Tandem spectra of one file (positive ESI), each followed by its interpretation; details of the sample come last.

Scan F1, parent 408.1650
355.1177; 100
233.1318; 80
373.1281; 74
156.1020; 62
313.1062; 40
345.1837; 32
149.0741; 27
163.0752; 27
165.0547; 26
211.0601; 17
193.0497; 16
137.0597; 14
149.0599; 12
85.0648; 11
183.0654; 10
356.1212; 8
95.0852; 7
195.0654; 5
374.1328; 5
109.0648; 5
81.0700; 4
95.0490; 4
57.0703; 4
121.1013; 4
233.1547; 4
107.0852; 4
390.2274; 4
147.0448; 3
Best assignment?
The ion is C20H26NO8+. RT = 3.8 min.
Peak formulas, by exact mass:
  m/z 57.0703 C4H9+
  m/z 81.0700 C6H9+
  m/z 85.0648 C5H9O+
  m/z 95.0490 C6H7O+
  m/z 95.0852 C7H11+
  m/z 109.0648 C7H9O+
  m/z 137.0597 C8H9O2+
  m/z 149.0599 C9H9O2+
  m/z 156.1020 C8H14NO2+
  m/z 163.0752 C10H11O2+
  m/z 165.0547 C9H9O3+
  m/z 183.0654 C9H11O4+
  m/z 193.0497 C10H9O4+
  m/z 195.0654 C10H11O4+
  m/z 211.0601 C10H11O5+
  m/z 233.1318 C18H17+
  m/z 313.1062 C18H17O5+ loss of C2H9NO3
  m/z 355.1177 C20H19O6+ loss of 2 H2O + NH3
  m/z 373.1281 C20H21O7+ loss of H2O + NH3

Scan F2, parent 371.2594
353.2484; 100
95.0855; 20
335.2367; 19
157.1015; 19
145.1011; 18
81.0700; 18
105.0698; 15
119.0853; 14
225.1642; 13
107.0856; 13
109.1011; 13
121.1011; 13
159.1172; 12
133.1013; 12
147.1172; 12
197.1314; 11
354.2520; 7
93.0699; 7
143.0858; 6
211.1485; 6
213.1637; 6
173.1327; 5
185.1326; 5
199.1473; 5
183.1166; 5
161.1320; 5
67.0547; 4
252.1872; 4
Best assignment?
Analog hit: Deoxycholic acid | CC(CCC(=O)O)C1CCC2C3CCC4CC(O)CCC4(C)C3CC(O)C12C | [M+H-H2O]+ | delta -4.0313 | -H4. That gives C24H35O3+. The scaffold is a hypothesis. RT = 3.9 min.
Peak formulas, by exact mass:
  m/z 67.0547 C5H7+
  m/z 81.0700 C6H9+
  m/z 93.0699 C7H9+
  m/z 95.0855 C7H11+
  m/z 105.0698 C8H9+
  m/z 107.0856 C8H11+
  m/z 109.1011 C8H13+
  m/z 119.0853 C9H11+
  m/z 121.1011 C9H13+
  m/z 133.1013 C10H13+
  m/z 143.0858 C11H11+
  m/z 145.1011 C11H13+
  m/z 147.1172 C11H15+
  m/z 157.1015 C12H13+
  m/z 159.1172 C12H15+
  m/z 161.1320 C12H17+
  m/z 173.1327 C13H17+
  m/z 183.1166 C14H15+
  m/z 185.1326 C14H17+
  m/z 199.1473 C15H19+
  m/z 211.1485 C16H19+
  m/z 335.2367 C24H31O+ loss of 2 H2O
  m/z 353.2484 C24H33O2+ loss of H2O

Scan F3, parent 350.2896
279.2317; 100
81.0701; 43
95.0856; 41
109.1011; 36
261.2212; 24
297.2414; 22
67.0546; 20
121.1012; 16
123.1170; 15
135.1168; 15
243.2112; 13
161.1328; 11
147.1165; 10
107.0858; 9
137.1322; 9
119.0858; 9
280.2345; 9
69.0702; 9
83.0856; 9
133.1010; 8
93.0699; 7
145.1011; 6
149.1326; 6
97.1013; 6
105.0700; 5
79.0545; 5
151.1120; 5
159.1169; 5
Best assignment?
Likely formula C18H36O5 ([M+NH4]+, ion C18H40NO5+). Likely class: Fatty Acyls. RT = 4.3 min.
Peak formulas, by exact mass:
  m/z 67.0546 C5H7+
  m/z 69.0702 C5H9+
  m/z 79.0545 C6H7+
  m/z 81.0701 C6H9+
  m/z 83.0856 C6H11+
  m/z 93.0699 C7H9+
  m/z 95.0856 C7H11+
  m/z 97.1013 C7H13+
  m/z 105.0700 C8H9+
  m/z 107.0858 C8H11+
  m/z 109.1011 C8H13+
  m/z 119.0858 C9H11+
  m/z 121.1012 C9H13+
  m/z 123.1170 C9H15+
  m/z 133.1010 C10H13+
  m/z 135.1168 C10H15+
  m/z 137.1322 C10H17+
  m/z 145.1011 C11H13+
  m/z 147.1165 C11H15+
  m/z 149.1326 C11H17+
  m/z 151.1120 C10H15O+
  m/z 159.1169 C12H15+
  m/z 161.1328 C12H17+
  m/z 261.2212 C18H29O+ loss of H11NO4
  m/z 279.2317 C18H31O2+ loss of H9NO3
  m/z 297.2414 C18H33O3+ loss of 2 H2O + NH3
Chance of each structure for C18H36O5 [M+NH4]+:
  Isophloionolic acid, O=C(O)CCCCCCCC(O)C(O)CCCCCCCCO (0.19)
  none of these (0.81)

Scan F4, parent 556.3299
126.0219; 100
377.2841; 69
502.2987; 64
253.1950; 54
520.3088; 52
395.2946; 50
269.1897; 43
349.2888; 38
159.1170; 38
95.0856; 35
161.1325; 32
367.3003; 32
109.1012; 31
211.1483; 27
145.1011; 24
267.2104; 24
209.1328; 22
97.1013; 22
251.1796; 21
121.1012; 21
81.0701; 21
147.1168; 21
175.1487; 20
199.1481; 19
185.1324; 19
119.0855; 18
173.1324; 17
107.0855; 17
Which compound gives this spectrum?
Likely formula C29H49NO7S ([M+H]+, ion C29H50NO7S+). Likely class: Steroids and steroid derivatives. RT = 4.4 min.
Peak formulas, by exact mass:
  m/z 81.0701 C6H9+
  m/z 95.0856 C7H11+
  m/z 97.1013 C7H13+
  m/z 107.0855 C8H11+
  m/z 109.1012 C8H13+
  m/z 119.0855 C9H11+
  m/z 121.1012 C9H13+
  m/z 126.0219 C2H8NO3S+
  m/z 145.1011 C11H13+
  m/z 147.1168 C11H15+
  m/z 159.1170 C12H15+
  m/z 161.1325 C12H17+
  m/z 173.1324 C13H17+
  m/z 175.1487 C13H19+
  m/z 185.1324 C14H17+
  m/z 199.1481 C15H19+
  m/z 209.1328 C16H17+
  m/z 211.1483 C16H19+
  m/z 251.1796 C19H23+
  m/z 253.1950 C19H25+
  m/z 267.2104 C20H27+
  m/z 269.1897 C19H25O+
  m/z 349.2888 C26H37+
  m/z 367.3003 C26H39O+
  m/z 377.2841 C27H37O+
  m/z 395.2946 C27H39O2+
  m/z 502.2987 C29H44NO4S+ loss of 3 H2O
  m/z 520.3088 C29H46NO5S+ loss of 2 H2O

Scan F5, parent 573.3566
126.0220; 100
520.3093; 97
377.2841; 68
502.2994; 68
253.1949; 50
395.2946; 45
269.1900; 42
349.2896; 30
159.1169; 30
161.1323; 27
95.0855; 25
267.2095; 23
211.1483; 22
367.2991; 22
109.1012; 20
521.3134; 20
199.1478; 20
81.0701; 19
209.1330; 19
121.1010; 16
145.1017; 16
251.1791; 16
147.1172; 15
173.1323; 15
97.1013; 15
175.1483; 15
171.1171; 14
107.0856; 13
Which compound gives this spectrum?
Likely formula C29H49NO7S ([M+NH4]+, ion C29H53N2O7S+). Likely class: Steroids and steroid derivatives. RT = 4.4 min.
Peak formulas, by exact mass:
  m/z 81.0701 C6H9+
  m/z 95.0855 C7H11+
  m/z 97.1013 C7H13+
  m/z 107.0856 C8H11+
  m/z 109.1012 C8H13+
  m/z 121.1010 C9H13+
  m/z 126.0220 C2H8NO3S+
  m/z 145.1017 C11H13+
  m/z 147.1172 C11H15+
  m/z 159.1169 C12H15+
  m/z 161.1323 C12H17+
  m/z 171.1171 C13H15+
  m/z 173.1323 C13H17+
  m/z 175.1483 C13H19+
  m/z 199.1478 C15H19+
  m/z 211.1483 C16H19+
  m/z 253.1949 C19H25+
  m/z 267.2095 C20H27+
  m/z 269.1900 C19H25O+
  m/z 367.2991 C26H39O+
  m/z 502.2994 C29H44NO4S+ loss of H9NO3
  m/z 520.3093 C29H46NO5S+ loss of 2 H2O + NH3

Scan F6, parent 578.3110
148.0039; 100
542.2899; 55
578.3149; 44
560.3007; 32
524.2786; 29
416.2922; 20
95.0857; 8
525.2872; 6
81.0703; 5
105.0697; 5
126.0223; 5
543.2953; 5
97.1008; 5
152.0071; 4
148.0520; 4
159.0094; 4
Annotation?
Likely formula C29H49NO7S ([M+Na]+, ion C29H49NNaO7S+). Likely class: Steroids and steroid derivatives. RT = 4.4 min.
Peak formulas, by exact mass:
  m/z 81.0703 C6H9+
  m/z 95.0857 C7H11+
  m/z 97.1008 C7H13+
  m/z 105.0697 C8H9+
  m/z 126.0223 C2H8NO3S+
  m/z 560.3007 C29H47NNaO6S+ loss of H2O
  m/z 578.3149 precursor

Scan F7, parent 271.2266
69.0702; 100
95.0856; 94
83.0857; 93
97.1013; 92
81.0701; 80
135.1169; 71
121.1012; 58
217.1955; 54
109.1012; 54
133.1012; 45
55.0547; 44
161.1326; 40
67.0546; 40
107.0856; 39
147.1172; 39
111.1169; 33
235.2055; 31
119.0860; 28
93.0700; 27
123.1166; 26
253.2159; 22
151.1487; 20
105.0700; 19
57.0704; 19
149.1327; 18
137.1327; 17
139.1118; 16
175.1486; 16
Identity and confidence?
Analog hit: Nephrosteranic acid | CCCCCCCCCCCC1OC(=O)C(C)C1C(=O)O | [M+H]+ | delta -27.9949 | -CO. Formula C16H30O3, [M+H]+. The link is tentative. RT = 4.5 min.
Peak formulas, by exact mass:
  m/z 55.0547 C4H7+
  m/z 57.0704 C4H9+
  m/z 67.0546 C5H7+
  m/z 69.0702 C5H9+
  m/z 81.0701 C6H9+
  m/z 83.0857 C6H11+
  m/z 93.0700 C7H9+
  m/z 95.0856 C7H11+
  m/z 97.1013 C7H13+
  m/z 105.0700 C8H9+
  m/z 107.0856 C8H11+
  m/z 109.1012 C8H13+
  m/z 119.0860 C9H11+
  m/z 121.1012 C9H13+
  m/z 123.1166 C9H15+
  m/z 133.1012 C10H13+
  m/z 135.1169 C10H15+
  m/z 137.1327 C10H17+
  m/z 147.1172 C11H15+
  m/z 149.1327 C11H17+
  m/z 175.1486 C13H19+ loss of C3H12O3
  m/z 217.1955 C16H25+ loss of 3 H2O
  m/z 235.2055 C16H27O+ loss of 2 H2O
  m/z 253.2159 C16H29O2+ loss of H2O

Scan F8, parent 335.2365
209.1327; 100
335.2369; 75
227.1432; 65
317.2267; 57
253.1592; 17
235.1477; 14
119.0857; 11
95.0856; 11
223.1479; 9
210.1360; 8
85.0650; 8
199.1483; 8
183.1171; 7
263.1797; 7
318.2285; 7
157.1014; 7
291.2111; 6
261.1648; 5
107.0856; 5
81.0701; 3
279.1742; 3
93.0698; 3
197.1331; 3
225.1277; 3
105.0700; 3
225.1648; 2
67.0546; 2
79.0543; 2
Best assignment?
Ion formula probably C24H31O+. RT = 4.6 min.
Peak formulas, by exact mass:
  m/z 85.0650 C5H9O+
  m/z 95.0856 C7H11+
  m/z 107.0856 C8H11+
  m/z 119.0857 C9H11+
  m/z 157.1014 C12H13+
  m/z 183.1171 C14H15+
  m/z 199.1483 C15H19+
  m/z 209.1327 C16H17+
  m/z 223.1479 C17H19+
  m/z 227.1432 C16H19O+
  m/z 235.1477 C18H19+
  m/z 253.1592 C18H21O+ loss of C6H10
  m/z 261.1648 C20H21+ loss of C4H10O
  m/z 263.1797 C20H23+ loss of C4H8O
  m/z 291.2111 C22H27+ loss of C2H4O
  m/z 317.2267 C24H29+ loss of H2O
  m/z 335.2369 precursor
